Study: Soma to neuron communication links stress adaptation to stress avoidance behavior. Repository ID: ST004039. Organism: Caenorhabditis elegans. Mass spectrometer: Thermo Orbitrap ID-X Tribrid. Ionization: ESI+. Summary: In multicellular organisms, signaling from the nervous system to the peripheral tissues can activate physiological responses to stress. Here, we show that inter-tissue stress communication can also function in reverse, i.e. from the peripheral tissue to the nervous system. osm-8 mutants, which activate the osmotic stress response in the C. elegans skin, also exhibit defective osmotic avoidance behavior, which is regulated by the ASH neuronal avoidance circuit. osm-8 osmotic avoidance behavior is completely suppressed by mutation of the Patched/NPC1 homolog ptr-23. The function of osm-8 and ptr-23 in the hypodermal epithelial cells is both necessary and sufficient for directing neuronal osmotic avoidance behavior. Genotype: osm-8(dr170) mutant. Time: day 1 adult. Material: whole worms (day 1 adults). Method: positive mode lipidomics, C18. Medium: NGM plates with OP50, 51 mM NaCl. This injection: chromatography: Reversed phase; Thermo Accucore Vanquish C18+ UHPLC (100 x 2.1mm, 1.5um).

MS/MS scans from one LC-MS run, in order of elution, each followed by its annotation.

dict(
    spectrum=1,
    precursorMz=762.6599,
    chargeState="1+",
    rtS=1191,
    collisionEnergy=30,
    peaks=[(81.0698,25,"C6H9+"),(83.0853,23,"C6H11+"),(93.0697,11,"C7H9+"),(95.0851,22,"C7H11+"),(97.0647,10,"C6H9O+"),(97.1011,12,"C7H13+"),(107.0851,18,"C8H11+"),(109.1009,20,"C8H13+"),(111.0805,8,"C7H11O+"),(111.1171,9,"C8H15+"),(121.1007,35,"C9H13+"),(123.1164,21,"C9H15+"),(125.0955,9,"C8H13O+"),(135.1167,38,"C10H15+"),(149.1324,17,"C11H17+"),(163.1486,10,"C12H19+"),(177.1638,7,"C13H21+"),(191.1797,26,"C14H23+"),(205.1945,17,"C15H25+"),(209.1905,11,"C14H25O+"),(223.2060,12,"C15H27O+"),(283.2276,11),(297.2422,50,"C18H33O3+"),(325.2730,23,"C20H37O3+"),(351.2534,6),(379.2885,4),(477.3931,14,"C30H53O4+"),(491.4104,5),(505.4255,100,"C32H57O4+"),(506.4283,5),(519.4407,95,"C33H59O4+"),(520.4382,5),(533.4543,27,"C34H61O4+"),(547.4711,27,"C35H63O4+")]
)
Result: Lipid: TG 44:3 (C47H84O6, [M+NH4]+).

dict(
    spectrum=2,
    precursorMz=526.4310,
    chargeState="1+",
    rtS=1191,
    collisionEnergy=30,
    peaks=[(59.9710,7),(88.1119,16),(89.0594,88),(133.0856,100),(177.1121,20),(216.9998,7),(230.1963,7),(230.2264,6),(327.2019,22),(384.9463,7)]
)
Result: Ion C27H60NO8+, likely [M+NH4]+ of C27H56O8; structure open. Class: Organooxygen compounds.
Candidates for C27H56O8 [M+NH4]+, with the chance of each: CCCCCCCCCCCCCOCCOCCOCCOCCOCCOCCOCCO, p=0.19; CCCCCCCCCCCC(C)OCCOCCOCCOCCOCCOCCOCCO (in silico), p=0.10; not listed, p=0.71

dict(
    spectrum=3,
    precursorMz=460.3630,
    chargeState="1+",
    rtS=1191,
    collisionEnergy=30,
    peaks=[(59.0601,40),(72.9600,19),(88.1118,100),(102.1278,39),(119.0854,61,"C9H11+"),(159.0650,97,"C7H11O4+"),(254.2144,20),(383.3158,68,"C23H43O4+")]
)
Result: Ion formula C25H50NO6+; adduct and structure open.

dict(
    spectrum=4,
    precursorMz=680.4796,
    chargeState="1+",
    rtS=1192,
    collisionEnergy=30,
    peaks=[(88.1122,60),(150.1590,41),(495.2643,100,"C30H40O4P+"),(551.3293,63)]
)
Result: Ion formula C42H67NO4P+; adduct and structure open. This ion alone may not settle the call.

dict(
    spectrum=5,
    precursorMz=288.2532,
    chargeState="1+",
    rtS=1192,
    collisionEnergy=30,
    peaks=[(88.0755,36,"C4H10NO+"),(106.0860,100,"C4H12NO2+"),(167.9684,6),(227.2005,24,"C14H27O2+"),(251.1034,7),(288.2534,18,"C16H34NO3+ precursor")]
)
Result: Lauryl diethanolamide, CCCCCCCCCCCC(=O)N(CCO)CCO or a close isomer (C16H33NO3, [M+H]+). Class: Fatty Acyls.
Candidates for C16H33NO3 [M+H]+, with the chance of each: Lauryl diethanolamide, CCCCCCCCCCCC(=O)N(CCO)CCO, p=0.16; not listed, p=0.84

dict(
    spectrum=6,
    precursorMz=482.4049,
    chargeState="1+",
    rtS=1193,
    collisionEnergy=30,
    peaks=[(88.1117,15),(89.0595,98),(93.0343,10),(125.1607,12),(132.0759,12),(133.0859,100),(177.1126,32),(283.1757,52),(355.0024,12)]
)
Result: Ion C25H56NO7+, likely [M+NH4]+ of C25H52O7; structure open. Class: Organooxygen compounds.
Candidates for C25H52O7 [M+NH4]+, with the chance of each: CCCCCCCCCCCCCOCCOCCOCCOCCOCCOCCO, p=0.28; CCCCCCCCCCCC(C)OCCOCCOCCOCCOCCOCCO (in silico), p=0.06; not listed, p=0.66

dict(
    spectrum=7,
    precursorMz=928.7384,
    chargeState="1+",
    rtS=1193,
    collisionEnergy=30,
    peaks=[(109.1015,60,"C8H13+"),(117.0692,43,"C9H9+"),(119.0855,76,"C9H11+"),(121.1006,60,"C9H13+"),(129.0708,49),(131.0856,100,"C10H11+"),(133.1007,53,"C10H13+"),(144.1378,37),(145.1019,53),(201.1639,61,"C15H21+"),(325.2742,87),(609.4871,59,"C40H65O4+"),(643.4717,42,"C43H63O4+")]
)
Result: Ion formula C60H98NO6+; adduct and structure open. Class: Glycerolipids.

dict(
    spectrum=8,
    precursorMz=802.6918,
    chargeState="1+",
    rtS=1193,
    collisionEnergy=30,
    peaks=[(93.0698,33,"C7H9+"),(95.0854,45,"C7H11+"),(109.1010,49,"C8H13+"),(121.1013,56,"C9H13+"),(135.1169,63,"C10H15+"),(149.1325,39,"C11H17+"),(184.0738,39),(202.2408,24),(227.8502,23),(505.4301,35),(507.4406,39,"C32H59O4+"),(519.4434,38),(531.4409,44,"C34H59O4+"),(545.4568,55,"C35H61O4+"),(559.4738,100)]
)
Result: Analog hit: TG 47:3 | [M+NH4]+ | delta -2.0157 | -H2. That gives C50H88O6 ([M+NH4]+). The formula is firmer than the structure.

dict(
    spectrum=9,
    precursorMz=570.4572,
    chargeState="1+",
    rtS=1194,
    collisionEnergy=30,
    peaks=[(77.9530,8),(88.1119,20),(89.0595,93,"C4H9O2+"),(123.0781,9),(133.0856,100,"C6H13O3+"),(177.1125,29,"C8H17O4+"),(371.2286,18),(449.0449,9),(477.5620,11)]
)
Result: Ion C29H64NO9+, likely [M+NH4]+ of C29H60O9; structure open. Class: Organooxygen compounds.
Candidates for C29H60O9 [M+NH4]+, with the chance of each: CCCCCCCCCCCC(C)OCCOCCOCCOCCOCCOCCOCCOCCO, p=0.26; CCCCCCCCCCCCCOCCOCCOCCOCCOCCOCCOCCOCCO, p=0.14; CCCCCCCCCCC(CC)OCCOCCOCCOCCOCCOCCOCCOCCO (in silico), p=0.04; CCCCCCC(CCCCCC)OCCOCCOCCOCCOCCOCCOCCOCCO (in silico), p=0.03; not listed, p=0.53

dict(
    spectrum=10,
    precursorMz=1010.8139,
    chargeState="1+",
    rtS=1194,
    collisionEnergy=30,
    peaks=[(109.1010,7,"C8H13+"),(111.1166,4,"C8H15+"),(123.1166,4,"C9H15+"),(135.1174,5,"C10H15+"),(265.2528,5,"C18H33O+"),(296.2942,4,"C19H38NO+"),(310.3102,33,"C20H40NO+"),(324.3270,8),(589.5164,17,"C38H69O4+"),(603.4088,5),(603.5339,100,"C39H71O4+"),(604.5348,7),(617.5500,19,"C40H73O4+")]
)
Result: Ion C59H113NO9P+, likely [M+H]+ of C59H112NO9P; structure open.
Candidates for C59H112NO9P [M+H]+, with the chance of each: CCCCCCCCC=CCCCCCCCC(=O)OCC(COP(=O)(O)OCCNC(=O)CCCCCCCCCCCCCCCCC)OC(=O)CCCCCCCC=CCCCCCCCC, p=0.44; not listed, p=0.56

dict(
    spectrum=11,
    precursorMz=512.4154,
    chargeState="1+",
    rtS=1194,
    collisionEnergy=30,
    peaks=[(88.1120,17),(89.0594,61,"C4H9O2+"),(133.0855,100,"C6H13O3+"),(177.1123,17,"C8H17O4+"),(283.2636,16),(327.2013,26,"C14H31O8+"),(412.1516,13)]
)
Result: Ion C26H58NO8+, likely [M+NH4]+ of C26H54O8; structure open. Class: Organooxygen compounds.
Candidates for C26H54O8 [M+NH4]+, with the chance of each: Dodecylheptaglycol, CCCCCCCCCCCCOCCOCCOCCOCCOCCOCCOCCO, p=0.30; CCCCCCCCCCC(C)OCCOCCOCCOCCOCCOCCOCCO (in silico), p=0.05; not listed, p=0.65

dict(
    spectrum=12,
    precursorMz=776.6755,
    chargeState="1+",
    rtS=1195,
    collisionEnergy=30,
    peaks=[(83.0854,28,"C6H11+"),(84.0887,6),(93.0698,7,"C7H9+"),(95.0853,26,"C7H11+"),(96.0885,7),(97.1009,16,"C7H13+"),(107.0853,8,"C8H11+"),(109.1009,25,"C8H13+"),(110.1043,7),(111.0802,6,"C7H11O+"),(111.1166,7,"C8H15+"),(121.1009,32,"C9H13+"),(122.1041,11),(123.1168,7,"C9H15+"),(125.0959,6,"C8H13O+"),(135.1166,27,"C10H15+"),(136.1201,10),(149.1322,11,"C11H17+"),(191.1794,12,"C14H23+"),(192.1828,9),(209.1895,15,"C14H25O+"),(210.1931,10),(283.2262,7,"C17H31O3+"),(284.2303,6),(491.4093,12,"C31H55O4+"),(492.4126,36),(493.4157,27),(505.4263,7),(506.4280,18),(507.4318,15),(519.4392,9,"C33H59O4+"),(520.4437,27),(521.4468,20),(533.4561,32,"C34H61O4+"),(534.4597,100),(535.4625,92)]
)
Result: Lipid: TG 45:3 (C48H86O6, [M+NH4]+). Only the total of carbons and double bonds is known.

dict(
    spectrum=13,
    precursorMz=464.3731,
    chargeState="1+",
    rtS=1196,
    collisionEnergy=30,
    peaks=[(74.0964,100,"C4H12N+"),(84.9382,7),(88.1120,25,"C5H14N+"),(102.1281,17,"C6H16N+"),(283.0461,8)]
)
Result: Ion formula C28H50NO4+; adduct and structure open.

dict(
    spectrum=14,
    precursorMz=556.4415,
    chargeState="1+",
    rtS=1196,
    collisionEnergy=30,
    peaks=[(59.0603,18),(88.1122,25),(89.0597,99,"C4H9O2+"),(102.1269,19),(133.0854,100,"C6H13O3+"),(177.1124,22,"C8H17O4+"),(216.8255,16),(264.0819,14),(337.2438,14),(371.2281,29),(543.2894,15)]
)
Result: Ion formula C28H62NO9+; adduct and structure open. Class: Organooxygen compounds.

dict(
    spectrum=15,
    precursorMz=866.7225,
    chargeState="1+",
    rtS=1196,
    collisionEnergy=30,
    peaks=[(93.0698,56,"C7H9+"),(95.0854,100,"C7H11+"),(121.1014,72,"C9H13+"),(173.1331,35,"C13H17+"),(238.9324,37),(569.4566,58,"C37H61O4+"),(571.4677,60),(573.4850,48,"C37H65O4+"),(595.4758,63),(781.6446,48)]
)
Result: Tentative composition C55H96NO6+.

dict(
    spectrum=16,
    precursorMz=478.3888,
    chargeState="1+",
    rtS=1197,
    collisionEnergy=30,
    peaks=[(88.1119,100,"C5H14N+")]
)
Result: Ion formula C29H52NO4+; adduct and structure open.

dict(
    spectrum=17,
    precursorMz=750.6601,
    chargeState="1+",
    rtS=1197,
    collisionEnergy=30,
    peaks=[(81.0700,6,"C6H9+"),(83.0856,9,"C6H11+"),(88.1119,100),(95.0853,13,"C7H11+"),(97.1014,4,"C7H13+"),(102.1277,8),(107.0855,4,"C8H11+"),(109.1011,8,"C8H13+"),(121.1013,5,"C9H13+"),(123.1172,7,"C9H15+"),(135.1171,7,"C10H15+"),(197.1884,4),(205.1950,6,"C15H25+"),(465.3947,20),(493.4251,35,"C31H57O4+"),(505.4266,6),(507.4401,11,"C32H59O4+"),(519.4413,8,"C33H59O4+"),(521.4580,10),(547.4714,5,"C35H63O4+"),(549.4869,10,"C35H65O4+")]
)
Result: Ion formula C46H88NO6+; adduct and structure open. Class: Glycerolipids.

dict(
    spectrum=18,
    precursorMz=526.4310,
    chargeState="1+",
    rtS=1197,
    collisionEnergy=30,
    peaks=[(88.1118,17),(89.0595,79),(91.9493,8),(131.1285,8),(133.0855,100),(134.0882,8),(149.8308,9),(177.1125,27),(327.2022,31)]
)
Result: Ion C27H60NO8+, likely [M+NH4]+ of C27H56O8; structure open. Class: Organooxygen compounds.
Candidates for C27H56O8 [M+NH4]+, with the chance of each: CCCCCCCCCCCCCOCCOCCOCCOCCOCCOCCOCCO, p=0.19; CCCCCCCCCCCC(C)OCCOCCOCCOCCOCCOCCOCCO (in silico), p=0.10; not listed, p=0.71
